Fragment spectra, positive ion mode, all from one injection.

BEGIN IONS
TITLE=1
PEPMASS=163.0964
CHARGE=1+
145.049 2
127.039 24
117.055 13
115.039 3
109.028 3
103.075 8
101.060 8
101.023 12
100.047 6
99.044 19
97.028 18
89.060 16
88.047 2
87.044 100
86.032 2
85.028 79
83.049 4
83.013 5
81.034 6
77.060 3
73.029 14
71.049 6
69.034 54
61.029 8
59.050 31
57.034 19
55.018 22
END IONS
Ion formula C7H15O4+; adduct and structure open. Confidence 1.00. Eluted at 0.5 min.
Assigned peaks: m/z 117.055 C5H9O3+ (loss of C2H6O); m/z 103.075 C5H11O2+ (loss of C2H4O2); m/z 101.060 C5H9O2+ (loss of C2H6O2); m/z 101.023 C4H5O3+ (loss of C3H10O); m/z 99.044 C5H7O2+ (loss of C2H8O2); m/z 97.028 C5H5O2+ (loss of C2H10O2); m/z 89.060 C4H9O2+ (loss of C3H6O2); m/z 87.044 C4H7O2+ (loss of C3H8O2); m/z 85.028 C4H5O2+ (loss of C3H10O2); m/z 83.013 C4H3O2+ (loss of C3H12O2); m/z 81.034 C5H5O+ (loss of C2H10O3); m/z 73.029 C3H5O2+ (loss of C4H10O2); m/z 71.049 C4H7O+ (loss of C3H8O3); m/z 69.034 C4H5O+ (loss of C3H10O3); m/z 61.029 C2H5O2+; m/z 59.050 C3H7O+; m/z 57.034 C3H5O+; m/z 55.018 C3H3O+

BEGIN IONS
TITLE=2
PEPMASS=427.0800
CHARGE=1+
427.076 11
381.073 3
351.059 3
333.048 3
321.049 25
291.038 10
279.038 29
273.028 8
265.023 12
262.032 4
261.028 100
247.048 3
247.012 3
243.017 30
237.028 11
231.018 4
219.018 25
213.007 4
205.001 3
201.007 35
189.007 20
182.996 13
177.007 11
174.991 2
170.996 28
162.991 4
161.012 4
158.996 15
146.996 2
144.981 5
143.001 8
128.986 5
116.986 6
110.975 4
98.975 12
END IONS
Unknown. Eluted at 0.5 min.

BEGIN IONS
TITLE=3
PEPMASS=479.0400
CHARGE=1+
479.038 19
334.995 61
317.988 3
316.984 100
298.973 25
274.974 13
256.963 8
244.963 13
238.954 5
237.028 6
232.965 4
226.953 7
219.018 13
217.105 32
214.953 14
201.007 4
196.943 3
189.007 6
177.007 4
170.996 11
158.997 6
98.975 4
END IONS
Unassigned. Eluted at 0.5 min.

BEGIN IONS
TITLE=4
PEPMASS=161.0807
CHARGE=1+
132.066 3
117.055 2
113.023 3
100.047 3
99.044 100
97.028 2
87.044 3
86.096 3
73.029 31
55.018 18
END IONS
Ion C7H13O4+, likely [M+H]+ of C7H12O4; structure open. Confidence 0.84. Eluted at 0.5 min.
Assigned peaks: m/z 99.044 C5H7O2+ (loss of C2H6O2); m/z 73.029 C3H5O2+ (loss of C4H8O2); m/z 55.018 C3H3O+

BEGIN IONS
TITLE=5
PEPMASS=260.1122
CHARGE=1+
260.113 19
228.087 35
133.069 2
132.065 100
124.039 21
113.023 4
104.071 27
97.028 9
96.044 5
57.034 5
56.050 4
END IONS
Best ion formula, uncertain: C11H18NO6+. Confidence 0.69. Eluted at 0.6 min.
Assigned peaks: m/z 260.113 C11H18NO6+ (precursor); m/z 228.087 C10H14NO5+ (loss of CH4O); m/z 132.065 C5H10NO3+; m/z 124.039 C6H6NO2+; m/z 113.023 C5H5O3+; m/z 104.071 C4H10NO2+; m/z 97.028 C5H5O2+; m/z 96.044 C5H6NO+; m/z 57.034 C3H5O+

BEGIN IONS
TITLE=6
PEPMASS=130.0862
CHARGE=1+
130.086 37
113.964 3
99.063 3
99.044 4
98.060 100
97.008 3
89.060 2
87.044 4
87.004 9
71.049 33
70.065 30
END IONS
Ion C6H12NO2+, likely [M+H]+ of C6H11NO2; structure open. Confidence 0.75. Eluted at 0.6 min.
Assigned peaks: m/z 130.086 C6H12NO2+ (precursor); m/z 98.060 C5H8NO+ (loss of CH4O); m/z 87.044 C4H7O2+ (loss of C2H5N); m/z 71.049 C4H7O+ (loss of C2H5NO); m/z 70.065 C4H8N+ (loss of C2H4O2)

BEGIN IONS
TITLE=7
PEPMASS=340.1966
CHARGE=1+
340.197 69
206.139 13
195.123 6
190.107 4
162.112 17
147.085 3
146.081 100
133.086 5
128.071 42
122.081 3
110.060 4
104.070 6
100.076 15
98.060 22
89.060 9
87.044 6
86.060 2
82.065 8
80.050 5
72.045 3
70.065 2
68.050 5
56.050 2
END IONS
Ion formula C14H30NO8+; adduct and structure open. Confidence 0.97. Eluted at 0.6 min.
Assigned peaks: m/z 340.197 C14H30NO8+ (precursor); m/z 206.139 C9H20NO4+; m/z 195.123 C8H19O5+; m/z 190.107 C8H16NO4+; m/z 162.112 C7H16NO3+; m/z 146.081 C6H12NO3+; m/z 128.071 C6H10NO2+; m/z 110.060 C6H8NO+; m/z 104.070 C4H10NO2+; m/z 100.076 C5H10NO+; m/z 98.060 C5H8NO+; m/z 89.060 C4H9O2+; m/z 87.044 C4H7O2+; m/z 82.065 C5H8N+; m/z 80.050 C5H6N+; m/z 68.050 C4H6N+

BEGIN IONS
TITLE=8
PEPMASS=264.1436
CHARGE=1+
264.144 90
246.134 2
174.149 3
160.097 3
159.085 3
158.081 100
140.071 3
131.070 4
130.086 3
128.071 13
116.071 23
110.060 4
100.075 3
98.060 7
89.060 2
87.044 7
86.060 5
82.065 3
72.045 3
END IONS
Ion formula C11H22NO6+; adduct and structure open. Confidence 0.99. Eluted at 0.6 min.
Assigned peaks: m/z 264.144 C11H22NO6+ (precursor); m/z 158.081 C7H12NO3+; m/z 131.070 C6H11O3+; m/z 128.071 C6H10NO2+; m/z 116.071 C5H10NO2+; m/z 110.060 C6H8NO+; m/z 98.060 C5H8NO+; m/z 87.044 C4H7O2+; m/z 86.060 C4H8NO+

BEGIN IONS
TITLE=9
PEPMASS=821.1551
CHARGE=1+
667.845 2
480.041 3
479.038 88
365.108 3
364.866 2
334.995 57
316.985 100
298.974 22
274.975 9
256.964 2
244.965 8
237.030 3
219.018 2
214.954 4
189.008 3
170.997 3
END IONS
Not annotated. Eluted at 0.6 min.

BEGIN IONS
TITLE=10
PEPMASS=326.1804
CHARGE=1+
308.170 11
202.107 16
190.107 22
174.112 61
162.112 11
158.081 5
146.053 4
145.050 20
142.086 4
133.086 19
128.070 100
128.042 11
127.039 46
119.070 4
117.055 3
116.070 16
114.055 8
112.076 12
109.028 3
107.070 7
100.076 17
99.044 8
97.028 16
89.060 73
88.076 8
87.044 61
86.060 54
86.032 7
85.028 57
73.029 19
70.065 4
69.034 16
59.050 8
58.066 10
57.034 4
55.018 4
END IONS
Best ion formula, uncertain: C13H28NO8+. Confidence 0.79. Eluted at 0.6 min.
Assigned peaks: m/z 308.170 C13H26NO7+ (loss of H2O); m/z 190.107 C8H16NO4+; m/z 174.112 C8H16NO3+; m/z 162.112 C7H16NO3+; m/z 158.081 C7H12NO3+; m/z 145.050 C6H9O4+; m/z 142.086 C7H12NO2+; m/z 128.070 C6H10NO2+; m/z 127.039 C6H7O3+; m/z 119.070 C5H11O3+; m/z 116.070 C5H10NO2+; m/z 114.055 C5H8NO2+; m/z 112.076 C6H10NO+; m/z 107.070 C4H11O3+; m/z 100.076 C5H10NO+; m/z 99.044 C5H7O2+; m/z 97.028 C5H5O2+; m/z 89.060 C4H9O2+; m/z 88.076 C4H10NO+; m/z 87.044 C4H7O2+; m/z 86.060 C4H8NO+; m/z 85.028 C4H5O2+; m/z 73.029 C3H5O2+; m/z 69.034 C4H5O+; m/z 59.050 C3H7O+; m/z 58.066 C3H8N+

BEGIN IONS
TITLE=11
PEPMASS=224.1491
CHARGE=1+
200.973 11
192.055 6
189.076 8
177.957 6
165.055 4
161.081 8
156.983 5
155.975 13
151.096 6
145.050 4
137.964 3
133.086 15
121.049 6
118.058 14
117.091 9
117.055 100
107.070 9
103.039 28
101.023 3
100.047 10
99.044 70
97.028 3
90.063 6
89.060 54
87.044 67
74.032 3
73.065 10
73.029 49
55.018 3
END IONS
Ion C9H22NO5+, likely [M+NH4]+ of C9H18O5; structure open. Confidence 0.99. Eluted at 0.6 min.
Assigned peaks: m/z 161.081 C7H13O4+ (loss of C2H9NO); m/z 151.096 C6H15O4+ (loss of C3H7NO); m/z 121.049 C4H9O4+; m/z 117.091 C6H13O2+; m/z 117.055 C5H9O3+; m/z 107.070 C4H11O3+; m/z 103.039 C4H7O3+; m/z 99.044 C5H7O2+; m/z 89.060 C4H9O2+; m/z 87.044 C4H7O2+; m/z 73.065 C4H9O+; m/z 73.029 C3H5O2+

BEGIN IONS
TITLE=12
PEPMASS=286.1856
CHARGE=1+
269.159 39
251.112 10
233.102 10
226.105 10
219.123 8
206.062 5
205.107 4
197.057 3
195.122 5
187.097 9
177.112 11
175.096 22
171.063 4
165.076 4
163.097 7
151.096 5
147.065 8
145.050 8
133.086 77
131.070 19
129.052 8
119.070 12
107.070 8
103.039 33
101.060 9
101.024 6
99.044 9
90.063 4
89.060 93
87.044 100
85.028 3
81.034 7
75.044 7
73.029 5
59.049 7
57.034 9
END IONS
Ion C11H28NO7+, likely [M+NH4]+ of C11H24O7; structure open. Confidence 0.99. Eluted at 0.6 min.
Assigned peaks: m/z 269.159 C11H25O7+ (loss of NH3); m/z 219.123 C10H19O5+ (loss of CH9NO2); m/z 205.107 C9H17O5+ (loss of C2H11NO2); m/z 195.122 C8H19O5+ (loss of C3H9NO2); m/z 187.097 C9H15O4+ (loss of C2H13NO3); m/z 177.112 C8H17O4+; m/z 175.096 C8H15O4+; m/z 151.096 C6H15O4+; m/z 147.065 C6H11O4+; m/z 145.050 C6H9O4+; m/z 131.070 C6H11O3+; m/z 119.070 C5H11O3+; m/z 107.070 C4H11O3+; m/z 103.039 C4H7O3+; m/z 101.060 C5H9O2+; m/z 101.024 C4H5O3+; m/z 99.044 C5H7O2+; m/z 89.060 C4H9O2+; m/z 87.044 C4H7O2+; m/z 81.034 C5H5O+; m/z 75.044 C3H7O2+; m/z 73.029 C3H5O2+; m/z 59.049 C3H7O+; m/z 57.034 C3H5O+

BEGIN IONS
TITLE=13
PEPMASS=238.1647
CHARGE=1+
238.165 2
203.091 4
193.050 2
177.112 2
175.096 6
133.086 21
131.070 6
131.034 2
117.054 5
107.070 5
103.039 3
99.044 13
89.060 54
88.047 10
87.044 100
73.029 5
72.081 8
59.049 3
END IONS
Ion formula C10H24NO5+; adduct and structure open. Confidence 0.99. Eluted at 0.7 min.
Assigned peaks: m/z 238.165 C10H24NO5+ (precursor); m/z 175.096 C8H15O4+ (loss of C2H9NO); m/z 117.054 C5H9O3+; m/z 107.070 C4H11O3+; m/z 99.044 C5H7O2+; m/z 89.060 C4H9O2+; m/z 87.044 C4H7O2+; m/z 73.029 C3H5O2+
Ranked candidates: 15-Crown-5, C1COCCOCCOCCOCCO1 as [M+NH4]+: 0.18; 2-[2-[2-(2-ethenoxyethoxy)ethoxy]ethoxy]ethanol, C=COCCOCCOCCOCCO as [M+NH4]+: 0.17; 2-[2-[2-[2-(2-aminoethoxy)ethoxy]ethoxy]ethoxy]ethanol, NCCOCCOCCOCCOCCO as [M+H]+: 0.10; none of these: 0.55

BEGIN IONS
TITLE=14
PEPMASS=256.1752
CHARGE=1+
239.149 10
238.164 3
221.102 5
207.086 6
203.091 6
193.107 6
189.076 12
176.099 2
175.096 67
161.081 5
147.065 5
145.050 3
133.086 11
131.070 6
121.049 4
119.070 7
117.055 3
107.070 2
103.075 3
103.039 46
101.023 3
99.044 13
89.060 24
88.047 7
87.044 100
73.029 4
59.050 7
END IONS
Ion C10H26NO6+, likely [M+NH4]+ of C10H22O6; structure open. Confidence 0.94. Eluted at 0.7 min.
Assigned peaks: m/z 239.149 C10H23O6+ (loss of NH3); m/z 193.107 C8H17O5+ (loss of C2H9NO); m/z 175.096 C8H15O4+ (loss of C2H11NO2); m/z 161.081 C7H13O4+ (loss of C3H13NO2); m/z 131.070 C6H11O3+; m/z 121.049 C4H9O4+; m/z 119.070 C5H11O3+; m/z 103.039 C4H7O3+; m/z 99.044 C5H7O2+; m/z 89.060 C4H9O2+; m/z 87.044 C4H7O2+; m/z 73.029 C3H5O2+; m/z 59.050 C3H7O+

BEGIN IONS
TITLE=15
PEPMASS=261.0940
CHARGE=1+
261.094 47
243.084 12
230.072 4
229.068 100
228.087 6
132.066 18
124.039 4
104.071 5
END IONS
Ion C9H18NaO7+, likely [M+Na]+ of C9H18O7; structure open. Confidence 0.98. Eluted at 0.7 min.
Assigned peaks: m/z 261.094 C9H18NaO7+ (precursor); m/z 243.084 C9H16NaO6+ (loss of H2O); m/z 229.068 C8H14NaO6+ (loss of CH4O)

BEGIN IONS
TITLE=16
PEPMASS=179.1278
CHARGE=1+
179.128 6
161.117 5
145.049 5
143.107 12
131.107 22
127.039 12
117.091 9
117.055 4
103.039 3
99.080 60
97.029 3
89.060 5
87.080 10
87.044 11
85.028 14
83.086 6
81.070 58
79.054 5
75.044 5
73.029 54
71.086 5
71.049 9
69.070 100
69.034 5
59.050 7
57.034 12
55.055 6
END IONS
Ion C8H19O4+, likely [M+H]+ of C8H18O4; structure open. Confidence 0.99. Eluted at 0.8 min.
Assigned peaks: m/z 179.128 C8H19O4+ (precursor); m/z 161.117 C8H17O3+ (loss of H2O); m/z 143.107 C8H15O2+ (loss of 2 H2O); m/z 131.107 C7H15O2+ (loss of CH4O2); m/z 117.091 C6H13O2+ (loss of C2H6O2); m/z 117.055 C5H9O3+ (loss of C3H10O); m/z 99.080 C6H11O+ (loss of C2H8O3); m/z 89.060 C4H9O2+ (loss of C4H10O2); m/z 87.080 C5H11O+ (loss of C3H8O3); m/z 87.044 C4H7O2+ (loss of C4H12O2); m/z 85.028 C4H5O2+ (loss of C4H14O2); m/z 83.086 C6H11+ (loss of C2H8O4); m/z 81.070 C6H9+ (loss of C2H10O4); m/z 79.054 C6H7+; m/z 75.044 C3H7O2+; m/z 73.029 C3H5O2+; m/z 71.086 C5H11+; m/z 71.049 C4H7O+; m/z 69.070 C5H9+; m/z 69.034 C4H5O+; m/z 59.050 C3H7O+; m/z 57.034 C3H5O+; m/z 55.055 C4H7+
Ranked candidates for C8H18O4 [M+H]+: 2-ethyl-2-(2-hydroxyethoxymethyl)propane-1,3-diol, CCC(CO)(CO)COCCO: 0.12; none of these: 0.88

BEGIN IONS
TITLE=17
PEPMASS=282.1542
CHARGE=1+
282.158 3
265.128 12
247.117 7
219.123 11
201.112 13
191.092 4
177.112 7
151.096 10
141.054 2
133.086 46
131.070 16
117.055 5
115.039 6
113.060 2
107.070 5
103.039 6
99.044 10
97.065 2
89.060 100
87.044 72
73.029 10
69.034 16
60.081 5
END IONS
Ion C11H24NO7+, likely [M+NH4]+ of C11H20O7; structure open. Confidence 0.89. Eluted at 0.8 min.
Assigned peaks: m/z 282.158 C11H24NO7+ (precursor); m/z 265.128 C11H21O7+ (loss of NH3); m/z 247.117 C11H19O6+ (loss of H2O + NH3); m/z 219.123 C10H19O5+ (loss of CH5NO2); m/z 201.112 C10H17O4+ (loss of CH7NO3); m/z 191.092 C8H15O5+ (loss of C3H9NO2); m/z 177.112 C8H17O4+; m/z 151.096 C6H15O4+; m/z 131.070 C6H11O3+; m/z 117.055 C5H9O3+; m/z 115.039 C5H7O3+; m/z 107.070 C4H11O3+; m/z 103.039 C4H7O3+; m/z 99.044 C5H7O2+; m/z 89.060 C4H9O2+; m/z 87.044 C4H7O2+; m/z 73.029 C3H5O2+; m/z 69.034 C4H5O+
Ranked candidates for C11H20O7 [M+NH4]+: C=C(OCCOCCOCCOCCO)C(=O)O: 0.16; OCCOCCOCCOCCOC1OC2OC12: 0.03; CC(=O)C(=O)OCCOCCOCCOCCO (in silico): 0.03; none of these: 0.78

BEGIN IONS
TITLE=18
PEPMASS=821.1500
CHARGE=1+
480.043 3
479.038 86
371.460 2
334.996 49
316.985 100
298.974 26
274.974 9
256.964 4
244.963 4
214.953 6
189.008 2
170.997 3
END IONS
No confident match or formula. Eluted at 0.9 min.

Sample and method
Source given for the study: environmental samples
MS platform: Q Exactive
Preparation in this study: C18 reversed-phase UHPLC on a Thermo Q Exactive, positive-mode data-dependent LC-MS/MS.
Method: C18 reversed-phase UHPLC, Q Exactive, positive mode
Study: EMP 500 Metabolomics
Accession: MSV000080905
